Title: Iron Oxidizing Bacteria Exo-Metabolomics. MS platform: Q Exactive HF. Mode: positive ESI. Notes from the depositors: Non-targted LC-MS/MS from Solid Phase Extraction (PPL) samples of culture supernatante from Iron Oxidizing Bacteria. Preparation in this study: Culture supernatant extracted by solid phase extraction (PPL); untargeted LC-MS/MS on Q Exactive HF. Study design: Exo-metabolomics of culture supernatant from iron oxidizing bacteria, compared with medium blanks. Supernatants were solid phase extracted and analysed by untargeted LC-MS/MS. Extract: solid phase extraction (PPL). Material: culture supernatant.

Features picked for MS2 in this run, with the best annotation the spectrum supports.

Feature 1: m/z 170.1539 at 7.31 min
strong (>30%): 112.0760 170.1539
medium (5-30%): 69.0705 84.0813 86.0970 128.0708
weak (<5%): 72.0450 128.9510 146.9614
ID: Composition C10H20NO+; not identified further. Confidence 0.97.
Assigned peaks: m/z 170.1539 C10H20NO+ (precursor) | m/z 112.0760 C6H10NO+ (loss of C4H10) | m/z 86.0970 C5H12N+ (loss of C5H8O) | m/z 84.0813 C5H10N+ (loss of C5H10O) | m/z 69.0705 C5H9+

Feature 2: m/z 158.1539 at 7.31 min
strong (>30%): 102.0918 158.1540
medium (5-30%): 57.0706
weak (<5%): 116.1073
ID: Ion C9H20NO+, likely [M+H]+ of C9H19NO; structure open. Confidence 0.98.
Assigned peaks: m/z 158.1540 C9H20NO+ (precursor) | m/z 102.0918 C5H12NO+ (loss of C4H8) | m/z 57.0706 C4H9+

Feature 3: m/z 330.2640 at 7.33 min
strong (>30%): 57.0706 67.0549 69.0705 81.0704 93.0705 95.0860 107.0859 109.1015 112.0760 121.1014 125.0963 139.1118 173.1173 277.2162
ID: Composition C18H36NO4+; not identified further. Confidence 1.00.
Assigned peaks: m/z 277.2162 C18H29O2+ (loss of 2 H2O + NH3) | m/z 173.1173 C9H17O3+ | m/z 139.1118 C9H15O+ | m/z 125.0963 C8H13O+ | m/z 121.1014 C9H13+ | m/z 109.1015 C8H13+ | m/z 107.0859 C8H11+ | m/z 95.0860 C7H11+ | m/z 93.0705 C7H9+ | m/z 81.0704 C6H9+ | m/z 69.0705 C5H9+ | m/z 67.0549 C5H7+ | m/z 57.0706 C4H9+

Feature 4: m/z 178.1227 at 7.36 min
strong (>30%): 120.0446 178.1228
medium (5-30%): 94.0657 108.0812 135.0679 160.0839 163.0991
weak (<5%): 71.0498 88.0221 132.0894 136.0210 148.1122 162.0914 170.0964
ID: Ion C11H16NO+, likely [M+H]+ of C11H15NO; structure open. Confidence 0.92.
Assigned peaks: m/z 178.1228 C11H16NO+ (precursor) | m/z 163.0991 C10H13NO+• | m/z 162.0914 C10H12NO+ (loss of CH4) | m/z 148.1122 C10H14N+ (loss of CH2O) | m/z 135.0679 C8H9NO+• | m/z 120.0446 C7H6NO+ (loss of C4H10) | m/z 108.0812 C7H10N+ (loss of C4H6O) | m/z 94.0657 C6H8N+ (loss of C5H8O) | m/z 71.0498 C4H7O+

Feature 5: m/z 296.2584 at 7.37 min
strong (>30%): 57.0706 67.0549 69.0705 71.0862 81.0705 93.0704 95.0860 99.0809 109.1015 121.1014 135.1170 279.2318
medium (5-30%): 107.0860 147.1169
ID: Composition C18H34NO2+; not identified further. Confidence 1.00.
Assigned peaks: m/z 279.2318 C18H31O2+ (loss of NH3) | m/z 147.1169 C11H15+ | m/z 135.1170 C10H15+ | m/z 121.1014 C9H13+ | m/z 109.1015 C8H13+ | m/z 107.0860 C8H11+ | m/z 99.0809 C6H11O+ | m/z 95.0860 C7H11+ | m/z 93.0704 C7H9+ | m/z 81.0705 C6H9+ | m/z 71.0862 C5H11+ | m/z 69.0705 C5H9+ | m/z 67.0549 C5H7+ | m/z 57.0706 C4H9+

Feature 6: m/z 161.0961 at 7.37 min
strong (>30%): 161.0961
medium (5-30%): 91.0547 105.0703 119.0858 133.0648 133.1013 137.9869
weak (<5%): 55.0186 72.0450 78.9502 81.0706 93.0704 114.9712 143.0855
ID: Composition C11H13O+; not identified further. Confidence 1.00.
Assigned peaks: m/z 161.0961 C11H13O+ (precursor) | m/z 143.0855 C11H11+ (loss of H2O) | m/z 133.1013 C10H13+ (loss of CO) | m/z 133.0648 C9H9O+ (loss of C2H4) | m/z 119.0858 C9H11+ (loss of C2H2O) | m/z 105.0703 C8H9+ (loss of C3H4O) | m/z 93.0704 C7H9+ (loss of C4H4O) | m/z 91.0547 C7H7+ (loss of C4H6O) | m/z 81.0706 C6H9+ (loss of C5H4O) | m/z 55.0186 C3H3O+

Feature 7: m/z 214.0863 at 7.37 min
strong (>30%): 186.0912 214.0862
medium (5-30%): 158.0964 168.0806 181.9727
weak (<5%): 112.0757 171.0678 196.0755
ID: Composition C13H12NO2+; not identified further. Confidence 1.00.
Assigned peaks: m/z 214.0862 C13H12NO2+ (precursor) | m/z 186.0912 C12H12NO+ (loss of CO) | m/z 168.0806 C12H10N+ (loss of CH2O2) | m/z 158.0964 C11H12N+ (loss of C2O2)

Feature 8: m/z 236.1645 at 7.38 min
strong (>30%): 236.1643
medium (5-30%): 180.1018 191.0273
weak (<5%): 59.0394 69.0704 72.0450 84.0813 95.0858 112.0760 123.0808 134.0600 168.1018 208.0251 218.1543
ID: Composition C14H22NO2+; not identified further. Confidence 0.94.
Assigned peaks: m/z 236.1643 C14H22NO2+ (precursor) | m/z 180.1018 C10H14NO2+ (loss of C4H8) | m/z 134.0600 C8H8NO+ | m/z 112.0760 C6H10NO+ | m/z 95.0858 C7H11+ | m/z 84.0813 C5H10N+ | m/z 72.0450 C3H6NO+ | m/z 69.0704 C5H9+

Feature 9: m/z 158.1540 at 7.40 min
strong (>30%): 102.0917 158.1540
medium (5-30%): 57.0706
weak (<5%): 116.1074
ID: Ion C9H20NO+, likely [M+H]+ of C9H19NO; structure open. Confidence 0.98.
Assigned peaks: m/z 158.1540 C9H20NO+ (precursor) | m/z 102.0917 C5H12NO+ (loss of C4H8) | m/z 57.0706 C4H9+

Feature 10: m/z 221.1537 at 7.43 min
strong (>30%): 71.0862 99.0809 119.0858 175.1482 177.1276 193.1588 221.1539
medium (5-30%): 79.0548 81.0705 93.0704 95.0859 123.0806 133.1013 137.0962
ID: Composition C14H21O2+; not identified further. Confidence 1.00.
Assigned peaks: m/z 221.1539 C14H21O2+ (precursor) | m/z 193.1588 C13H21O+ (loss of CO) | m/z 177.1276 C12H17O+ (loss of C2H4O) | m/z 175.1482 C13H19+ (loss of CH2O2) | m/z 137.0962 C9H13O+ (loss of C5H8O) | m/z 133.1013 C10H13+ (loss of C4H8O2) | m/z 123.0806 C8H11O+ (loss of C6H10O) | m/z 119.0858 C9H11+ | m/z 99.0809 C6H11O+ | m/z 95.0859 C7H11+ | m/z 93.0704 C7H9+ | m/z 81.0705 C6H9+ | m/z 79.0548 C6H7+ | m/z 71.0862 C5H11+

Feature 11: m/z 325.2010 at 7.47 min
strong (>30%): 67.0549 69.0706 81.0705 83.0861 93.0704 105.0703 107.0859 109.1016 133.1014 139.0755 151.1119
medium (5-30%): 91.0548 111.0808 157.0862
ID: Best ion formula, uncertain: C18H29O5+. Confidence 0.54.
Assigned peaks: m/z 157.0862 C8H13O3+ | m/z 151.1119 C10H15O+ | m/z 139.0755 C8H11O2+ | m/z 133.1014 C10H13+ | m/z 111.0808 C7H11O+ | m/z 109.1016 C8H13+ | m/z 107.0859 C8H11+ | m/z 105.0703 C8H9+ | m/z 93.0704 C7H9+ | m/z 91.0548 C7H7+ | m/z 83.0861 C6H11+ | m/z 81.0705 C6H9+ | m/z 69.0706 C5H9+ | m/z 67.0549 C5H7+

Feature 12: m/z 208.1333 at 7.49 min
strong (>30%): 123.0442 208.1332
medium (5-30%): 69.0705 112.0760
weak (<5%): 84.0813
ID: Composition C12H18NO2+; not identified further. Likely class: Piperidines. Confidence 0.99.
Assigned peaks: m/z 208.1332 C12H18NO2+ (precursor) | m/z 123.0442 C7H7O2+ (loss of C5H11N) | m/z 112.0760 C6H10NO+ (loss of C6H8O) | m/z 69.0705 C5H9+

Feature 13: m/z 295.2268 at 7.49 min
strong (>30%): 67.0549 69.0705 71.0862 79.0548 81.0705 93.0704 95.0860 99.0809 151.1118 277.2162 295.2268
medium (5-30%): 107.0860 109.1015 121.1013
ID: Composition C18H31O3+; not identified further. Confidence 1.00.
Assigned peaks: m/z 295.2268 C18H31O3+ (precursor) | m/z 277.2162 C18H29O2+ (loss of H2O) | m/z 151.1118 C10H15O+ | m/z 121.1013 C9H13+ | m/z 109.1015 C8H13+ | m/z 107.0860 C8H11+ | m/z 99.0809 C6H11O+ | m/z 95.0860 C7H11+ | m/z 93.0704 C7H9+ | m/z 81.0705 C6H9+ | m/z 79.0548 C6H7+ | m/z 71.0862 C5H11+ | m/z 69.0705 C5H9+ | m/z 67.0549 C5H7+

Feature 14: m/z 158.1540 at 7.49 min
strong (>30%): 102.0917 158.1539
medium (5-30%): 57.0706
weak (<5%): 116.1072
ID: Ion C9H20NO+, likely [M+H]+ of C9H19NO; structure open. Confidence 0.98.
Assigned peaks: m/z 158.1539 C9H20NO+ (precursor) | m/z 102.0917 C5H12NO+ (loss of C4H8) | m/z 57.0706 C4H9+

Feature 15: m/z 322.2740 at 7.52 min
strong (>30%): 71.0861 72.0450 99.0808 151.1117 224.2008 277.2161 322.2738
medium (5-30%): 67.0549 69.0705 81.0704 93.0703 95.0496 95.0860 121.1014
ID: Composition C20H36NO2+; not identified further. Confidence 1.00.
Assigned peaks: m/z 322.2738 C20H36NO2+ (precursor) | m/z 277.2161 C18H29O2+ (loss of C2H7N) | m/z 224.2008 C14H26NO+ (loss of C6H10O) | m/z 151.1117 C10H15O+ | m/z 121.1014 C9H13+ | m/z 99.0808 C6H11O+ | m/z 95.0860 C7H11+ | m/z 95.0496 C6H7O+ | m/z 93.0703 C7H9+ | m/z 81.0704 C6H9+ | m/z 72.0450 C3H6NO+ | m/z 71.0861 C5H11+ | m/z 69.0705 C5H9+ | m/z 67.0549 C5H7+

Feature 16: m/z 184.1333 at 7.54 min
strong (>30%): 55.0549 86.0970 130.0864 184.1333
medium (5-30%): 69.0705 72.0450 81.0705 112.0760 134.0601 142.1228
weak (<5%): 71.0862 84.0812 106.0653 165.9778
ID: Composition C10H18NO2+; not identified further. Confidence 1.00.
Assigned peaks: m/z 184.1333 C10H18NO2+ (precursor) | m/z 142.1228 C8H16NO+ (loss of C2H2O) | m/z 130.0864 C6H12NO2+ (loss of C4H6) | m/z 112.0760 C6H10NO+ (loss of C4H8O) | m/z 86.0970 C5H12N+ (loss of C5H6O2) | m/z 81.0705 C6H9+ | m/z 72.0450 C3H6NO+ | m/z 71.0862 C5H11+ | m/z 69.0705 C5H9+ | m/z 55.0549 C4H7+

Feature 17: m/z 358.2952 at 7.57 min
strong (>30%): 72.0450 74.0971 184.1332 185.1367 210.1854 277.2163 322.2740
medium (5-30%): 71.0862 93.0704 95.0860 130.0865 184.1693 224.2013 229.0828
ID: Composition C20H40NO4+; not identified further. Confidence 0.92.
Assigned peaks: m/z 322.2740 C20H36NO2+ (loss of 2 H2O) | m/z 277.2163 C18H29O2+ (loss of C2H11NO2) | m/z 224.2013 C14H26NO+ | m/z 210.1854 C13H24NO+ | m/z 184.1693 C11H22NO+ | m/z 184.1332 C10H18NO2+ | m/z 130.0865 C6H12NO2+ | m/z 95.0860 C7H11+ | m/z 93.0704 C7H9+ | m/z 74.0971 C4H12N+ | m/z 72.0450 C3H6NO+ | m/z 71.0862 C5H11+

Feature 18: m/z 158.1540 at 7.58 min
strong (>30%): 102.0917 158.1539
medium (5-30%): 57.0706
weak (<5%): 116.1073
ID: Ion C9H20NO+, likely [M+H]+ of C9H19NO; structure open. Confidence 0.98.
Assigned peaks: m/z 158.1539 C9H20NO+ (precursor) | m/z 102.0917 C5H12NO+ (loss of C4H8) | m/z 57.0706 C4H9+

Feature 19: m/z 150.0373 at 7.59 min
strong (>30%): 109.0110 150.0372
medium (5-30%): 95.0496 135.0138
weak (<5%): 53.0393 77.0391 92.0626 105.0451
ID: Composition C8H8NS+; not identified further. Confidence 1.00.
Assigned peaks: m/z 150.0372 C8H8NS+ (precursor) | m/z 135.0138 C7H5NS+• | m/z 109.0110 C6H5S+ (loss of C2H3N) | m/z 53.0393 C4H5+ (loss of C4H3NS)

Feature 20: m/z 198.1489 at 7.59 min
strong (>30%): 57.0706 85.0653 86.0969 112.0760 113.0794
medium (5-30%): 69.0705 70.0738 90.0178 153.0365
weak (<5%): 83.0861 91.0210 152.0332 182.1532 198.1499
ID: Composition C11H20NO2+; not identified further. Likely class: Carboxylic acids and derivatives. Confidence 1.00.
Assigned peaks: m/z 198.1499 C11H20NO2+ (precursor) | m/z 112.0760 C6H10NO+ (loss of C5H10O) | m/z 86.0969 C5H12N+ | m/z 85.0653 C5H9O+ | m/z 69.0705 C5H9+ | m/z 57.0706 C4H9+

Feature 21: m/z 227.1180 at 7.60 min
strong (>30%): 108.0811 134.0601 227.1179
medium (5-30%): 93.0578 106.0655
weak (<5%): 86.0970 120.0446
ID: Composition C14H15N2O+; not identified further. Likely class: Benzene and substituted derivatives. Confidence 1.00.
Assigned peaks: m/z 227.1179 C14H15N2O+ (precursor) | m/z 134.0601 C8H8NO+ (loss of C6H7N) | m/z 120.0446 C7H6NO+ | m/z 108.0811 C7H10N+ | m/z 106.0655 C7H8N+ | m/z 93.0578 C6H7N+•

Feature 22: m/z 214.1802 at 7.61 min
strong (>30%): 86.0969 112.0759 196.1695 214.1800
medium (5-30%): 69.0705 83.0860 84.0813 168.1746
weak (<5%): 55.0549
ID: Ion C12H24NO2+, likely [M+H]+ of C12H23NO2; structure open. Confidence 0.98.
Assigned peaks: m/z 214.1800 C12H24NO2+ (precursor) | m/z 196.1695 C12H22NO+ (loss of H2O) | m/z 168.1746 C11H22N+ (loss of CH2O2) | m/z 112.0759 C6H10NO+ | m/z 86.0969 C5H12N+ | m/z 84.0813 C5H10N+ | m/z 83.0860 C6H11+ | m/z 69.0705 C5H9+

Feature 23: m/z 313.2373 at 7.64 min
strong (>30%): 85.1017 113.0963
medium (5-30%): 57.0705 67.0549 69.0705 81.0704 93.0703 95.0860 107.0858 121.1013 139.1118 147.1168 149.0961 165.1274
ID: Composition C18H33O4+; not identified further. Confidence 0.99.
Assigned peaks: m/z 165.1274 C11H17O+ | m/z 149.0961 C10H13O+ | m/z 147.1168 C11H15+ | m/z 139.1118 C9H15O+ | m/z 121.1013 C9H13+ | m/z 113.0963 C7H13O+ | m/z 107.0858 C8H11+ | m/z 95.0860 C7H11+ | m/z 93.0703 C7H9+ | m/z 85.1017 C6H13+ | m/z 81.0704 C6H9+ | m/z 69.0705 C5H9+ | m/z 67.0549 C5H7+ | m/z 57.0705 C4H9+

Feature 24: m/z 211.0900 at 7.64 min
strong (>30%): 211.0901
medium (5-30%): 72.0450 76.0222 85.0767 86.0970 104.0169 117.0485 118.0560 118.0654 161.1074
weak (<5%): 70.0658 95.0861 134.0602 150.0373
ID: Composition C10H15N2OS+; not identified further. Confidence 0.91.
Assigned peaks: m/z 211.0901 C10H15N2OS+ (precursor) | m/z 161.1074 C10H13N2+ (loss of H2OS) | m/z 150.0373 C8H8NS+ (loss of C2H7NO) | m/z 134.0602 C8H8NO+ (loss of C2H7NS) | m/z 118.0654 C8H8N+ (loss of C2H7NOS) | m/z 117.0485 C4H9N2S+ (loss of C6H6O) | m/z 104.0169 C3H6NOS+ | m/z 95.0861 C7H11+ | m/z 86.0970 C5H12N+ | m/z 85.0767 C4H9N2+ | m/z 76.0222 C2H6NS+ | m/z 72.0450 C3H6NO+ | m/z 70.0658 C4H8N+

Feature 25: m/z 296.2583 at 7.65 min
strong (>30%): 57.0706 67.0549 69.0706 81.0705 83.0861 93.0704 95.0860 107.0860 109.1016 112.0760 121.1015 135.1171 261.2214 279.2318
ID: Composition C18H34NO2+; not identified further. Confidence 0.98.
Assigned peaks: m/z 279.2318 C18H31O2+ (loss of NH3) | m/z 261.2214 C18H29O+ (loss of H2O + NH3) | m/z 135.1171 C10H15+ | m/z 121.1015 C9H13+ | m/z 112.0760 C6H10NO+ | m/z 109.1016 C8H13+ | m/z 107.0860 C8H11+ | m/z 95.0860 C7H11+ | m/z 93.0704 C7H9+ | m/z 83.0861 C6H11+ | m/z 81.0705 C6H9+ | m/z 69.0706 C5H9+ | m/z 67.0549 C5H7+ | m/z 57.0706 C4H9+

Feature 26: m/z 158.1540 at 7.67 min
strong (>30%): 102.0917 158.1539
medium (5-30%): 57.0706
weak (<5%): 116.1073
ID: Ion C9H20NO+, likely [M+H]+ of C9H19NO; structure open. Confidence 0.98.
Assigned peaks: m/z 158.1539 C9H20NO+ (precursor) | m/z 102.0917 C5H12NO+ (loss of C4H8) | m/z 57.0706 C4H9+

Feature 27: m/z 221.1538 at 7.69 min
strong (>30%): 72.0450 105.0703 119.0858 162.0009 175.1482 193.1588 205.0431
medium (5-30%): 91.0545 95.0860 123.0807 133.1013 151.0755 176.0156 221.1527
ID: Composition C14H21O2+; not identified further. Confidence 1.00.
Assigned peaks: m/z 221.1527 C14H21O2+ (precursor) | m/z 193.1588 C13H21O+ (loss of CO) | m/z 175.1482 C13H19+ (loss of CH2O2) | m/z 151.0755 C9H11O2+ (loss of C5H10) | m/z 133.1013 C10H13+ (loss of C4H8O2) | m/z 123.0807 C8H11O+ (loss of C6H10O) | m/z 119.0858 C9H11+ | m/z 105.0703 C8H9+ | m/z 95.0860 C7H11+ | m/z 91.0545 C7H7+

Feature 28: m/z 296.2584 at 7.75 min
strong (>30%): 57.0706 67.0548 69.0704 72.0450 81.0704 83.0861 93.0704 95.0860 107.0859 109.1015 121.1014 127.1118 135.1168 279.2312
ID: Composition C18H34NO2+; not identified further. Confidence 0.99.
Assigned peaks: m/z 135.1168 C10H15+ | m/z 127.1118 C8H15O+ | m/z 121.1014 C9H13+ | m/z 109.1015 C8H13+ | m/z 107.0859 C8H11+ | m/z 95.0860 C7H11+ | m/z 93.0704 C7H9+ | m/z 83.0861 C6H11+ | m/z 81.0704 C6H9+ | m/z 72.0450 C3H6NO+ | m/z 69.0704 C5H9+ | m/z 67.0548 C5H7+ | m/z 57.0706 C4H9+

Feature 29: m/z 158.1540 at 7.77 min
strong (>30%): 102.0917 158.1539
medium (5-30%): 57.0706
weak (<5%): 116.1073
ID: Ion C9H20NO+, likely [M+H]+ of C9H19NO; structure open. Confidence 0.98.
Assigned peaks: m/z 158.1539 C9H20NO+ (precursor) | m/z 102.0917 C5H12NO+ (loss of C4H8) | m/z 57.0706 C4H9+

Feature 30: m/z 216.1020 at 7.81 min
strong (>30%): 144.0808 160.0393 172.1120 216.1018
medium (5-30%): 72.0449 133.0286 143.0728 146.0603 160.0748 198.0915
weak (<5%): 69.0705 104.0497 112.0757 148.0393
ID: Composition C13H14NO2+; not identified further. Confidence 1.00.
Assigned peaks: m/z 216.1018 C13H14NO2+ (precursor) | m/z 198.0915 C13H12NO+ (loss of H2O) | m/z 172.1120 C12H14N+ (loss of CO2) | m/z 160.0393 C9H6NO2+ (loss of C4H8) | m/z 146.0603 C9H8NO+ (loss of C4H6O) | m/z 144.0808 C10H10N+ (loss of C3H4O2) | m/z 133.0286 C8H5O2+ (loss of C5H9N) | m/z 72.0449 C3H6NO+ | m/z 69.0705 C5H9+

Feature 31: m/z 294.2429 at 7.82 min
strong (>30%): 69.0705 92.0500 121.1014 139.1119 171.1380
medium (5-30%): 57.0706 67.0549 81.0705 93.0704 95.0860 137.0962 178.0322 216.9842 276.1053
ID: Composition C18H32NO2+; not identified further. Confidence 1.00.
Assigned peaks: m/z 171.1380 C10H19O2+ | m/z 139.1119 C9H15O+ | m/z 137.0962 C9H13O+ | m/z 121.1014 C9H13+ | m/z 95.0860 C7H11+ | m/z 93.0704 C7H9+ | m/z 92.0500 C6H6N+ | m/z 81.0705 C6H9+ | m/z 69.0705 C5H9+ | m/z 67.0549 C5H7+ | m/z 57.0706 C4H9+

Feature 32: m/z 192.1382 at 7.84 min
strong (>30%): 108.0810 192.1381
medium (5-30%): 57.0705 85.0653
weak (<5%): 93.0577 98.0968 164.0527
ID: Ion C12H18NO+, likely [M+H]+ of C12H17NO; structure open. Likely class: Benzene and substituted derivatives. Confidence 0.97.
Assigned peaks: m/z 192.1381 C12H18NO+ (precursor) | m/z 108.0810 C7H10N+ (loss of C5H8O) | m/z 85.0653 C5H9O+ | m/z 57.0705 C4H9+
Chance of each structure for C12H17NO [M+H]+: N-(4-methylphenyl)pentanamide, CCCCC(=O)Nc1ccc(C)cc1, p=22% | 3-methyl-N-(4-methylphenyl)butanamide, Cc1ccc(NC(=O)CC(C)C)cc1, p=15% | other, p=63%

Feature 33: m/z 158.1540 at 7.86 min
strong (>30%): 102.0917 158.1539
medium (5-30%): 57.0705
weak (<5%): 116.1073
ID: Ion C9H20NO+, likely [M+H]+ of C9H19NO; structure open. Confidence 0.98.
Assigned peaks: m/z 158.1539 C9H20NO+ (precursor) | m/z 102.0917 C5H12NO+ (loss of C4H8) | m/z 57.0705 C4H9+
